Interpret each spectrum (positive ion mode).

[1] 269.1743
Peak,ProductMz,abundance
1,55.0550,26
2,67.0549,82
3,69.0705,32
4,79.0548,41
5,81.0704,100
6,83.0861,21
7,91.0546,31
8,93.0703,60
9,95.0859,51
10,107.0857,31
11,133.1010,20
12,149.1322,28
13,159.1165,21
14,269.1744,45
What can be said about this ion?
Composition C15H25O4+; not identified further. Energy setting: 27.5.
Assigned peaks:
- 269.1744 = C15H25O4+ precursor
- 159.1165 = C12H15+
- 149.1322 = C11H17+
- 133.1010 = C10H13+
- 107.0857 = C8H11+
- 95.0859 = C7H11+
- 93.0703 = C7H9+
- 91.0546 = C7H7+
- 83.0861 = C6H11+
- 81.0704 = C6H9+
- 79.0548 = C6H7+
- 69.0705 = C5H9+
- 67.0549 = C5H7+
- 55.0550 = C4H7+

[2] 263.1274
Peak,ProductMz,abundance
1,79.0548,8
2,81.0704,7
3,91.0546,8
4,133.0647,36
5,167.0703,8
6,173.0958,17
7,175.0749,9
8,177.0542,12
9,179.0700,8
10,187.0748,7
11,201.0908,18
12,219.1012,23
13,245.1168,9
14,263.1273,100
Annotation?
Composition C15H19O4+; not identified further. Energy setting: 27.5.
Assigned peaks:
- 263.1273 = C15H19O4+ precursor
- 245.1168 = C15H17O3+ (H2O lost)
- 219.1012 = C13H15O3+ (C2H4O lost)
- 201.0908 = C13H13O2+ (C2H6O2 lost)
- 187.0748 = C12H11O2+ (C3H8O2 lost)
- 179.0700 = C10H11O3+ (C5H8O lost)
- 177.0542 = C10H9O3+ (C5H10O lost)
- 175.0749 = C11H11O2+ (C4H8O2 lost)
- 173.0958 = C12H13O+ (C3H6O3 lost)
- 167.0703 = C9H11O3+ (C6H8O lost)
- 133.0647 = C9H9O+
- 91.0546 = C7H7+
- 81.0704 = C6H9+
- 79.0548 = C6H7+

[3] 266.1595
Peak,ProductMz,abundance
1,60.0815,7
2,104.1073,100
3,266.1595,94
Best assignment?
C11H24NO6+; most likely C11H24NO6 as [M]+. No structure assigned. Likely class: Organooxygen compounds. Energy setting: 27.5.
Assigned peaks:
- 266.1595 = C11H24NO6+ precursor
- 104.1073 = C5H14NO+
- 60.0815 = C3H10N+
Possible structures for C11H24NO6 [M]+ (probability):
- C[N+](C)(C)CCOC1OC(CO)C(O)C(O)C1O: 0.49
- C[N+](C)(C)CCOC1(CO)OC(CO)C(O)C1O (in silico): 0.05
- not listed: 0.46

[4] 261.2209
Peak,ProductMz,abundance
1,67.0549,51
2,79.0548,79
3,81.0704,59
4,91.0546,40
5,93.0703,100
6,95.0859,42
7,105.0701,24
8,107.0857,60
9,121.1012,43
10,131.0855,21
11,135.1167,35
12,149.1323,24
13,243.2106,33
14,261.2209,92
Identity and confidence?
Composition C18H29O+; not identified further. Energy setting: 27.5.
Assigned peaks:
- 261.2209 = C18H29O+ precursor
- 243.2106 = C18H27+ (H2O lost)
- 149.1323 = C11H17+
- 135.1167 = C10H15+
- 131.0855 = C10H11+
- 121.1012 = C9H13+
- 107.0857 = C8H11+
- 105.0701 = C8H9+
- 95.0859 = C7H11+
- 93.0703 = C7H9+
- 91.0546 = C7H7+
- 81.0704 = C6H9+
- 79.0548 = C6H7+
- 67.0549 = C5H7+

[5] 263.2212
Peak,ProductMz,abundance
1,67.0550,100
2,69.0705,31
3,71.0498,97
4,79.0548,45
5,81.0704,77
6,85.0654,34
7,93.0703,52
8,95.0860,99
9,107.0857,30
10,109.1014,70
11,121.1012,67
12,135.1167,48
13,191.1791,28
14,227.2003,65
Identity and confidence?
C14H31O4+; most likely C14H30O4 as [M+H]+. No structure assigned. Energy setting: 27.5.
Assigned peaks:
- 227.2003 = C14H27O2+ (2 H2O lost)
- 191.1791 = C14H23+ (H8O4 lost)
- 135.1167 = C10H15+
- 121.1012 = C9H13+
- 109.1014 = C8H13+
- 107.0857 = C8H11+
- 95.0860 = C7H11+
- 93.0703 = C7H9+
- 85.0654 = C5H9O+
- 81.0704 = C6H9+
- 79.0548 = C6H7+
- 71.0498 = C4H7O+
- 69.0705 = C5H9+
- 67.0550 = C5H7+

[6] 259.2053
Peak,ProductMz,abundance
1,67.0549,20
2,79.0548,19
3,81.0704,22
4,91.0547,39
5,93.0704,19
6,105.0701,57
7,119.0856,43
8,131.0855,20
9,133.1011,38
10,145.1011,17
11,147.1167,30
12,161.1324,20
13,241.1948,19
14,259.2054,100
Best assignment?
Composition C18H27O+; not identified further. Energy setting: 27.5.
Assigned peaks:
- 259.2054 = C18H27O+ precursor
- 241.1948 = C18H25+ (H2O lost)
- 161.1324 = C12H17+ (C6H10O lost)
- 147.1167 = C11H15+
- 145.1011 = C11H13+
- 133.1011 = C10H13+
- 131.0855 = C10H11+
- 119.0856 = C9H11+
- 105.0701 = C8H9+
- 93.0704 = C7H9+
- 91.0547 = C7H7+
- 81.0704 = C6H9+
- 79.0548 = C6H7+
- 67.0549 = C5H7+

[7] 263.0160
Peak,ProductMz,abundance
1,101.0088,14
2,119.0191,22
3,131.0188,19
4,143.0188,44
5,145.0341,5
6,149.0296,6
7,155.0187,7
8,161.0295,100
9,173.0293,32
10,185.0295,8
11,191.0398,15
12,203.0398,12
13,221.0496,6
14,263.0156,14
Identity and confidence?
No annotation. Energy setting: 27.5.

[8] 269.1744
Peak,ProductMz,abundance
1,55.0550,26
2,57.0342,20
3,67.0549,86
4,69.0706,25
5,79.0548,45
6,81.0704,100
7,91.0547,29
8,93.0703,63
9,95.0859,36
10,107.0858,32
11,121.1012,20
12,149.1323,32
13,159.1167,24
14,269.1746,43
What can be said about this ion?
Composition C15H25O4+; not identified further. Energy setting: 27.5.
Assigned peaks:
- 269.1746 = C15H25O4+ precursor
- 159.1167 = C12H15+
- 149.1323 = C11H17+
- 121.1012 = C9H13+
- 107.0858 = C8H11+
- 95.0859 = C7H11+
- 93.0703 = C7H9+
- 91.0547 = C7H7+
- 81.0704 = C6H9+
- 79.0548 = C6H7+
- 69.0706 = C5H9+
- 67.0549 = C5H7+
- 57.0342 = C3H5O+
- 55.0550 = C4H7+

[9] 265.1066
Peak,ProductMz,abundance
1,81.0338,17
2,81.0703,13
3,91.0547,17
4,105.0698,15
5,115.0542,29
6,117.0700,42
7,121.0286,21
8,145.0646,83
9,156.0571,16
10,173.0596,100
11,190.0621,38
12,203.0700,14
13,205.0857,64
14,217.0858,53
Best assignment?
Composition C14H17O5+; not identified further. Energy setting: 27.5.
Assigned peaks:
- 217.0858 = C13H13O3+ (CH4O2 lost)
- 205.0857 = C12H13O3+ (C2H4O2 lost)
- 203.0700 = C12H11O3+ (C2H6O2 lost)
- 190.0621 = C11H10O3+•
- 173.0596 = C11H9O2+ (C3H8O3 lost)
- 156.0571 = C11H8O+•
- 145.0646 = C10H9O+
- 121.0286 = C7H5O2+
- 117.0700 = C9H9+
- 115.0542 = C9H7+
- 105.0698 = C8H9+
- 91.0547 = C7H7+
- 81.0703 = C6H9+
- 81.0338 = C5H5O+

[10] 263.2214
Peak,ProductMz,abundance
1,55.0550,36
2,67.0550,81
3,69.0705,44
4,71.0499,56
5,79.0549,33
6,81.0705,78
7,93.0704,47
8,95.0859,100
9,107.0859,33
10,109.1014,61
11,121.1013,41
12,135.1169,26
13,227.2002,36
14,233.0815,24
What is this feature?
C14H31O4+; most likely C14H30O4 as [M+H]+. No structure assigned. Energy setting: 27.5.
Assigned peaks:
- 227.2002 = C14H27O2+ (2 H2O lost)
- 135.1169 = C10H15+
- 121.1013 = C9H13+
- 109.1014 = C8H13+
- 107.0859 = C8H11+
- 95.0859 = C7H11+
- 93.0704 = C7H9+
- 81.0705 = C6H9+
- 79.0549 = C6H7+
- 71.0499 = C4H7O+
- 69.0705 = C5H9+
- 67.0550 = C5H7+
- 55.0550 = C4H7+

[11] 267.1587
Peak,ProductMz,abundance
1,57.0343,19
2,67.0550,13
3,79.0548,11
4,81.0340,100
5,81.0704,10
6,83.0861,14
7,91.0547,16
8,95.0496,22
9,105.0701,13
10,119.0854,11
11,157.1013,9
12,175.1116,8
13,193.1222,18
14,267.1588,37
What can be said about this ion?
Composition C15H23O4+; not identified further. Energy setting: 27.5.
Assigned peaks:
- 267.1588 = C15H23O4+ precursor
- 193.1222 = C12H17O2+ (C3H6O2 lost)
- 175.1116 = C12H15O+ (C3H8O3 lost)
- 157.1013 = C12H13+
- 119.0854 = C9H11+
- 105.0701 = C8H9+
- 95.0496 = C6H7O+
- 91.0547 = C7H7+
- 83.0861 = C6H11+
- 81.0704 = C6H9+
- 81.0340 = C5H5O+
- 79.0548 = C6H7+
- 67.0550 = C5H7+
- 57.0343 = C3H5O+

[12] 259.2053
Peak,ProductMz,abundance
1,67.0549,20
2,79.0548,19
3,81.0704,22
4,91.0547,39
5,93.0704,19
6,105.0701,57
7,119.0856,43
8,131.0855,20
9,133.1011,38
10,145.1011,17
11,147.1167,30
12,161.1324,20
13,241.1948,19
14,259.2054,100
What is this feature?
Composition C18H27O+; not identified further. Energy setting: 27.5.
Assigned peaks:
- 259.2054 = C18H27O+ precursor
- 241.1948 = C18H25+ (H2O lost)
- 161.1324 = C12H17+ (C6H10O lost)
- 147.1167 = C11H15+
- 145.1011 = C11H13+
- 133.1011 = C10H13+
- 131.0855 = C10H11+
- 119.0856 = C9H11+
- 105.0701 = C8H9+
- 93.0704 = C7H9+
- 91.0547 = C7H7+
- 81.0704 = C6H9+
- 79.0548 = C6H7+
- 67.0549 = C5H7+

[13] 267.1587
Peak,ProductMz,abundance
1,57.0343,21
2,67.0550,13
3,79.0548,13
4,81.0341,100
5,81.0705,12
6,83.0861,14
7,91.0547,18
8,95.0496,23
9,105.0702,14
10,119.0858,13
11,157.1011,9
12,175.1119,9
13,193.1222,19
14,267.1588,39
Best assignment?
Composition C15H23O4+; not identified further. Energy setting: 27.5.
Assigned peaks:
- 267.1588 = C15H23O4+ precursor
- 193.1222 = C12H17O2+ (C3H6O2 lost)
- 175.1119 = C12H15O+ (C3H8O3 lost)
- 157.1011 = C12H13+
- 119.0858 = C9H11+
- 105.0702 = C8H9+
- 95.0496 = C6H7O+
- 91.0547 = C7H7+
- 83.0861 = C6H11+
- 81.0705 = C6H9+
- 81.0341 = C5H5O+
- 79.0548 = C6H7+
- 67.0550 = C5H7+
- 57.0343 = C3H5O+

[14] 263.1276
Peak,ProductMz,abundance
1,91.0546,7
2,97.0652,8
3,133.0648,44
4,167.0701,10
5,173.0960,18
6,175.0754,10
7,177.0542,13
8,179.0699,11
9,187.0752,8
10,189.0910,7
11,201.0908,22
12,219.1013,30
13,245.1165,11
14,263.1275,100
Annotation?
Composition C15H19O4+; not identified further. Energy setting: 27.5.
Assigned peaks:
- 263.1275 = C15H19O4+ precursor
- 245.1165 = C15H17O3+ (H2O lost)
- 219.1013 = C13H15O3+ (C2H4O lost)
- 201.0908 = C13H13O2+ (C2H6O2 lost)
- 189.0910 = C12H13O2+ (C3H6O2 lost)
- 187.0752 = C12H11O2+ (C3H8O2 lost)
- 179.0699 = C10H11O3+ (C5H8O lost)
- 177.0542 = C10H9O3+ (C5H10O lost)
- 175.0754 = C11H11O2+ (C4H8O2 lost)
- 173.0960 = C12H13O+ (C3H6O3 lost)
- 167.0701 = C9H11O3+ (C6H8O lost)
- 133.0648 = C9H9O+
- 97.0652 = C6H9O+
- 91.0546 = C7H7+

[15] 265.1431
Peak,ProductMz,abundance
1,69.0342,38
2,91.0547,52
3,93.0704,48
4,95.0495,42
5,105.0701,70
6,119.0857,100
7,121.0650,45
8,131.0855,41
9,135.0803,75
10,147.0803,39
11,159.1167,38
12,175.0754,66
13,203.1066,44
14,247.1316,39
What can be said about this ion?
Composition C15H21O4+; not identified further. Energy setting: 27.5.
Assigned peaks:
- 203.1066 = C13H15O2+ (C2H6O2 lost)
- 175.0754 = C11H11O2+ (C4H10O2 lost)
- 159.1167 = C12H15+
- 147.0803 = C10H11O+
- 135.0803 = C9H11O+
- 131.0855 = C10H11+
- 121.0650 = C8H9O+
- 119.0857 = C9H11+
- 105.0701 = C8H9+
- 95.0495 = C6H7O+
- 93.0704 = C7H9+
- 91.0547 = C7H7+
- 69.0342 = C4H5O+

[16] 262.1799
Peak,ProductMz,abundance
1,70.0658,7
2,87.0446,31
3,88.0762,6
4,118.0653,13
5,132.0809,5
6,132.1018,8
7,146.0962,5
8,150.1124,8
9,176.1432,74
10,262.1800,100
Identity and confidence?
Composition C16H24NO2+; not identified further. Energy setting: 27.5.
Assigned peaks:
- 262.1800 = C16H24NO2+ precursor
- 176.1432 = C12H18N+ (C4H6O2 lost)
- 146.0962 = C10H12N+
- 132.1018 = C6H14NO2+
- 132.0809 = C9H10N+
- 118.0653 = C8H8N+
- 88.0762 = C4H10NO+
- 87.0446 = C4H7O2+
- 70.0658 = C4H8N+

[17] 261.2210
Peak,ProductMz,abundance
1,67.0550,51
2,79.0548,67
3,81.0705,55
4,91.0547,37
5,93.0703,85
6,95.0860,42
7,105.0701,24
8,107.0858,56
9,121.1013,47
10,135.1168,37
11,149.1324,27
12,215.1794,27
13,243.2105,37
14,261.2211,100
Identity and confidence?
Composition C18H29O+; not identified further. Energy setting: 27.5.
Assigned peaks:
- 261.2211 = C18H29O+ precursor
- 243.2105 = C18H27+ (H2O lost)
- 215.1794 = C16H23+ (C2H6O lost)
- 149.1324 = C11H17+
- 135.1168 = C10H15+
- 121.1013 = C9H13+
- 107.0858 = C8H11+
- 105.0701 = C8H9+
- 95.0860 = C7H11+
- 93.0703 = C7H9+
- 91.0547 = C7H7+
- 81.0705 = C6H9+
- 79.0548 = C6H7+
- 67.0550 = C5H7+

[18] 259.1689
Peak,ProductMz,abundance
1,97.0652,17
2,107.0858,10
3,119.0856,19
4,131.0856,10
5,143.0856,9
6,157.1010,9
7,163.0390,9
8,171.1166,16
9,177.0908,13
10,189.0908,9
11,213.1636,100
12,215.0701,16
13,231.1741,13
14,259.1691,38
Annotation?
Composition C17H23O2+; not identified further. Energy setting: 27.5.
Assigned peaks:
- 259.1691 = C17H23O2+ precursor
- 231.1741 = C16H23O+ (CO lost)
- 213.1636 = C16H21+ (CH2O2 lost)
- 189.0908 = C12H13O2+ (C5H10 lost)
- 177.0908 = C11H13O2+ (C6H10 lost)
- 171.1166 = C13H15+ (C4H8O2 lost)
- 157.1010 = C12H13+
- 143.0856 = C11H11+
- 131.0856 = C10H11+
- 119.0856 = C9H11+
- 107.0858 = C8H11+
- 97.0652 = C6H9O+

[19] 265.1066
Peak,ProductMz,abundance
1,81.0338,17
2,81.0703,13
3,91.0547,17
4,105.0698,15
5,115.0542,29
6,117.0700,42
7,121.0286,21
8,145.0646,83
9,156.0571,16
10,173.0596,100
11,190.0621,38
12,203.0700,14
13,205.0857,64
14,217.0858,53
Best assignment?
Composition C14H17O5+; not identified further. Energy setting: 27.5.
Assigned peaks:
- 217.0858 = C13H13O3+ (CH4O2 lost)
- 205.0857 = C12H13O3+ (C2H4O2 lost)
- 203.0700 = C12H11O3+ (C2H6O2 lost)
- 190.0621 = C11H10O3+•
- 173.0596 = C11H9O2+ (C3H8O3 lost)
- 156.0571 = C11H8O+•
- 145.0646 = C10H9O+
- 121.0286 = C7H5O2+
- 117.0700 = C9H9+
- 115.0542 = C9H7+
- 105.0698 = C8H9+
- 91.0547 = C7H7+
- 81.0703 = C6H9+
- 81.0338 = C5H5O+

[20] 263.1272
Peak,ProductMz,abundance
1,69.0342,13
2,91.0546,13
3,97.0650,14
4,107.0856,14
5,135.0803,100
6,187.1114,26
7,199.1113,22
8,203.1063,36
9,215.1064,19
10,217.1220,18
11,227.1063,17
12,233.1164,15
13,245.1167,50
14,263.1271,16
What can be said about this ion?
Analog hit: Rupestonic acid | C=C(C(=O)O)C1CCC(C)C2CC(=O)C(C)=C2C1 | [M+H]+ | delta +13.9793 | +O -H2. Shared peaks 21, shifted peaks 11. So [M+H]+ of C15H18O4. The formula is firmer than the structure. Energy setting: 27.5.
Assigned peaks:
- 263.1271 = C15H19O4+ precursor
- 245.1167 = C15H17O3+ (H2O lost)
- 227.1063 = C15H15O2+ (2 H2O lost)
- 217.1220 = C14H17O2+ (CH2O2 lost)
- 203.1063 = C13H15O2+ (C2H4O2 lost)
- 199.1113 = C14H15O+ (CH2O2 + H2O lost)
- 187.1114 = C13H15O+ (C2H4O3 lost)
- 135.0803 = C9H11O+
- 107.0856 = C8H11+
- 97.0650 = C6H9O+
- 91.0546 = C7H7+
- 69.0342 = C4H5O+

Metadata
Source given for the study: Catalpa ovata
MS platform: Q Exactive
Study: Reference metabolome of Catalpa ovata, several tissues, redundant spectra removed
